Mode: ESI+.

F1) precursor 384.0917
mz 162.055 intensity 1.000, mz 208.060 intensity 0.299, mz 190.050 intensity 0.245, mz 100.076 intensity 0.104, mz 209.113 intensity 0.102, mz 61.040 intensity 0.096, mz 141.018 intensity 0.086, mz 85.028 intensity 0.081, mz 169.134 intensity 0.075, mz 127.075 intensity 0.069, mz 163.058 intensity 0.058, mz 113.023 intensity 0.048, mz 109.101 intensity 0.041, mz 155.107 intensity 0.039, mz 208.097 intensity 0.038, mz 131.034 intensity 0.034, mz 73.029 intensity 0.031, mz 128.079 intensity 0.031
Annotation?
C16H18NO10+; most likely C16H17NO10 as [M+H]+. No structure assigned. Likely class: Organooxygen compounds. Elutes at 1.1 min.
Annotated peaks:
- 208.060 C10H10NO4+
- 190.050 C10H8NO3+
- 162.055 C9H8NO2+
- 141.018 C6H5O4+
- 127.075 C7H11O2+
- 113.023 C5H5O3+
- 109.101 C8H13+
- 100.076 C5H10NO+
- 85.028 C4H5O2+

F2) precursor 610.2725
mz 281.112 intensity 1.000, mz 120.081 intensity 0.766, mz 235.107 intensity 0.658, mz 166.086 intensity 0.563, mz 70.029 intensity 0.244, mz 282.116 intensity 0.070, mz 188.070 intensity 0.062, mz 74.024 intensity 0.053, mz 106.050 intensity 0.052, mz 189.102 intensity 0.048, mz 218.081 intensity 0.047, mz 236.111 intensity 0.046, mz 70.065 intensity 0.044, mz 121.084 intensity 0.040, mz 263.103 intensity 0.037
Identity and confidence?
Composition C27H40N5O11+; not identified further. Elutes at 1.1 min.
Annotated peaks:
- 281.112 C13H17N2O5+
- 235.107 C12H15N2O3+
- 218.081 C12H12NO3+
- 189.102 C11H13N2O+
- 188.070 C11H10NO2+
- 166.086 C9H12NO2+
- 120.081 C8H10N+
- 106.050 C3H8NO3+
- 74.024 C2H4NO2+
- 70.065 C4H8N+
- 70.029 C3H4NO+

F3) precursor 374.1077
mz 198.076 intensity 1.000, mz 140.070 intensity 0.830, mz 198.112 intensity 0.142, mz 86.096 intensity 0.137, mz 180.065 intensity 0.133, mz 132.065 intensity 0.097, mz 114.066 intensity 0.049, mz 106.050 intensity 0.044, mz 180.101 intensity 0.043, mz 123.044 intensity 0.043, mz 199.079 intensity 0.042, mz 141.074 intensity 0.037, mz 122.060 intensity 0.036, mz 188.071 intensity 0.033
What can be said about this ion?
C15H20NO10+; most likely C15H19NO10 as [M+H]+. No structure assigned. Likely class: Organooxygen compounds. Elutes at 1.1 min.
Annotated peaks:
- 198.112 C10H16NO3+
- 198.076 C9H12NO4+
- 180.101 C10H14NO2+
- 180.065 C9H10NO3+
- 140.070 C7H10NO2+
- 132.065 C5H10NO3+
- 123.044 C7H7O2+
- 106.050 C3H8NO3+
- 86.096 C5H12N+

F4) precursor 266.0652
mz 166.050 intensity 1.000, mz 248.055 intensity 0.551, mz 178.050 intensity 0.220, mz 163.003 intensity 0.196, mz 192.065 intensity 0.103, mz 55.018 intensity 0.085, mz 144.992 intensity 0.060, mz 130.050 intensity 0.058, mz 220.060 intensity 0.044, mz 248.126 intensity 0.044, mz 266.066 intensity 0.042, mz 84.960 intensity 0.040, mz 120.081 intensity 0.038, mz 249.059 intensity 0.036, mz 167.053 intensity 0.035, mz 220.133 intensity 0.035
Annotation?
C12H12NO6+; most likely C12H11NO6 as [M+H]+. No structure assigned. Elutes at 1.1 min.
Annotated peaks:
- 266.066 precursor
- 248.055 C12H10NO5+
- 220.060 C11H10NO4+
- 192.065 C10H10NO3+
- 178.050 C9H8NO3+
- 166.050 C8H8NO3+
- 130.050 C5H8NO3+
- 55.018 C3H3O+

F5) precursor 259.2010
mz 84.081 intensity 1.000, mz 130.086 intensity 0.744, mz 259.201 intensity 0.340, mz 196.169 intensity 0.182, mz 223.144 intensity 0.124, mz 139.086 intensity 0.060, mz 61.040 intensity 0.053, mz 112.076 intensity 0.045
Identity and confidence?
C13H27N2O3+; most likely C13H26N2O3 as [M+H]+. No structure assigned. Likely class: Carboxylic acids and derivatives. Elutes at 1.1 min.
Annotated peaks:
- 259.201 precursor
- 196.169 C12H22NO+
- 139.086 C7H11N2O+
- 130.086 C6H12NO2+
- 112.076 C6H10NO+
- 84.081 C5H10N+

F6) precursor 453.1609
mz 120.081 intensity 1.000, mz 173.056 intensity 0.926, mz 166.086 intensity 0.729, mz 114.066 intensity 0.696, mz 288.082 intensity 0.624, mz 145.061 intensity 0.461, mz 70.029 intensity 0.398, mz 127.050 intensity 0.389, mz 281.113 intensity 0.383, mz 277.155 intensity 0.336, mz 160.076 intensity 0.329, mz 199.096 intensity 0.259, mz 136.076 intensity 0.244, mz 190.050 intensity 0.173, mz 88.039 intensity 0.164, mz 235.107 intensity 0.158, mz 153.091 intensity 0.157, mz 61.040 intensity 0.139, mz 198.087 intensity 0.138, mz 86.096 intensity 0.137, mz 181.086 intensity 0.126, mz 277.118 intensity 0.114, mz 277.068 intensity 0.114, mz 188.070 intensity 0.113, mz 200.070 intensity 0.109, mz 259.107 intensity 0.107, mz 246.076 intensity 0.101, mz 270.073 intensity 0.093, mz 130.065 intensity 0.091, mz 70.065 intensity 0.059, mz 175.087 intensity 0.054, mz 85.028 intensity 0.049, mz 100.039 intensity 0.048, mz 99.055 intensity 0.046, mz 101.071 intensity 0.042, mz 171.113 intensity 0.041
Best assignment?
C19H25N4O9+; most likely C19H24N4O9 as [M+H]+. No structure assigned. Elutes at 1.1 min.
Structure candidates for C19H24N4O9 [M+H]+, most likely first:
- NCC(=O)NC(CC(=O)O)C(=O)NC(CC(=O)O)C(=O)NC(Cc1ccccc1)C(=O)O (in silico) (0.07)
- NC(CC(=O)O)C(=O)NCC(=O)NC(CC(=O)O)C(=O)NC(Cc1ccccc1)C(=O)O (in silico) (0.04)
- not listed (0.89)
Annotated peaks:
- 288.082 C10H14N3O7+
- 281.113 C13H17N2O5+
- 277.155 C15H21N2O3+
- 277.118 C14H17N2O4+
- 277.068 C9H13N2O8+
- 270.073 C10H12N3O6+
- 259.107 C14H15N2O3+
- 246.076 C13H12NO4+
- 235.107 C12H15N2O3+
- 200.070 C12H10NO2+
- 199.096 C10H15O4+
- 198.087 C8H12N3O3+
- 190.050 C10H8NO3+
- 188.070 C11H10NO2+
- 181.086 C10H13O3+
- 175.087 C10H11N2O+
- 173.056 C6H9N2O4+
- 171.113 C8H15N2O2+
- 166.086 C9H12NO2+
- 160.076 C10H10NO+
- 153.091 C9H13O2+
- 145.061 C5H9N2O3+
- 136.076 C8H10NO+
- 130.065 C9H8N+
- 127.050 C5H7N2O2+
- 120.081 C8H10N+
- 114.066 C4H8N3O+
- 101.071 C4H9N2O+
- 100.039 C4H6NO2+
- 99.055 C4H7N2O+
- 88.039 C3H6NO2+
- 86.096 C5H12N+
- 85.028 C4H5O2+
- 70.065 C4H8N+
- 70.029 C3H4NO+

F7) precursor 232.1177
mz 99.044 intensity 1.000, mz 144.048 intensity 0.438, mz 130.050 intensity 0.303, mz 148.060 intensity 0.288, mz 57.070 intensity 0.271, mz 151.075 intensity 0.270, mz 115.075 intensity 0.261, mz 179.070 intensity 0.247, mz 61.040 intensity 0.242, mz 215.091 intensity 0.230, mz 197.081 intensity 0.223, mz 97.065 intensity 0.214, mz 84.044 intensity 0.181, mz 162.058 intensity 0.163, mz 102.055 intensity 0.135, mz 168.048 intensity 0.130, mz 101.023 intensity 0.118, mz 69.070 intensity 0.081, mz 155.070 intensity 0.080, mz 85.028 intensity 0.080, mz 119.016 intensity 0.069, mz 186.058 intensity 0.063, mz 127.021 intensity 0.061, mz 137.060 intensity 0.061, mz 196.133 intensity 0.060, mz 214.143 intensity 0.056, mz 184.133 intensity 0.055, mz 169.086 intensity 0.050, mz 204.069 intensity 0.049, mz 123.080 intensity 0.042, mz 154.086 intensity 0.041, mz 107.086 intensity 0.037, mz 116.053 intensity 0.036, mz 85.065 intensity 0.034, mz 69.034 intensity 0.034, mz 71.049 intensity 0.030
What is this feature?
Composition C10H18NO5+; not identified further. Likely class: Carboxylic acids and derivatives. Elutes at 1.1 min.
Structure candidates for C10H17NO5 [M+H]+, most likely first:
- CC(C)CC(=O)NC(CCC(=O)O)C(=O)O (0.10)
- 2-(2-methylbutanoylamino)pentanedioic acid, CCC(C)C(=O)NC(CCC(=O)O)C(=O)O (0.03)
- Glu-C5:0, CCCCC(=O)NC(CCC(=O)O)C(=O)O (in silico) (0.03)
- not listed (0.84)
Annotated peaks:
- 215.091 C10H15O5+
- 197.081 C10H13O4+
- 179.070 C10H11O3+
- 169.086 C9H13O3+
- 155.070 C8H11O3+
- 154.086 C8H12NO2+
- 151.075 C9H11O2+
- 148.060 C5H10NO4+
- 137.060 C8H9O2+
- 130.050 C5H8NO3+
- 123.080 C8H11O+
- 115.075 C6H11O2+
- 102.055 C4H8NO2+
- 101.023 C4H5O3+
- 99.044 C5H7O2+
- 97.065 C6H9O+
- 85.028 C4H5O2+
- 84.044 C4H6NO+
- 69.070 C5H9+
- 57.070 C4H9+

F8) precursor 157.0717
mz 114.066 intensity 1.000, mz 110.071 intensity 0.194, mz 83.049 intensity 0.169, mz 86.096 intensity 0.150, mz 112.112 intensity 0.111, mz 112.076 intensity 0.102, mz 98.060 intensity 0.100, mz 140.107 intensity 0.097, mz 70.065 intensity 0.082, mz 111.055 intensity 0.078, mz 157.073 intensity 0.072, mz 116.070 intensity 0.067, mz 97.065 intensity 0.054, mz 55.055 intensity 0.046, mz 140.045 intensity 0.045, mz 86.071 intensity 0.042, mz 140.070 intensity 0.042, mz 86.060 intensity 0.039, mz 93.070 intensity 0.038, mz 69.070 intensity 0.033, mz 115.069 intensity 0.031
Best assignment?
Composition C5H9N4O2+; not identified further. Elutes at 1.1 min.
Annotated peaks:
- 157.073 precursor
- 140.045 C5H6N3O2+
- 114.066 C4H8N3O+
- 86.071 C3H8N3+
- 70.065 C4H8N+

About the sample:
Sample origin: Homo sapiens
Mass spectrometer: Q Exactive
Clinical group: no diabetes, overweight
Material: urine
Method: C18 RP-UHPLC, positive mode, Q Exactive
Data set: IIN - Seed Urine Data
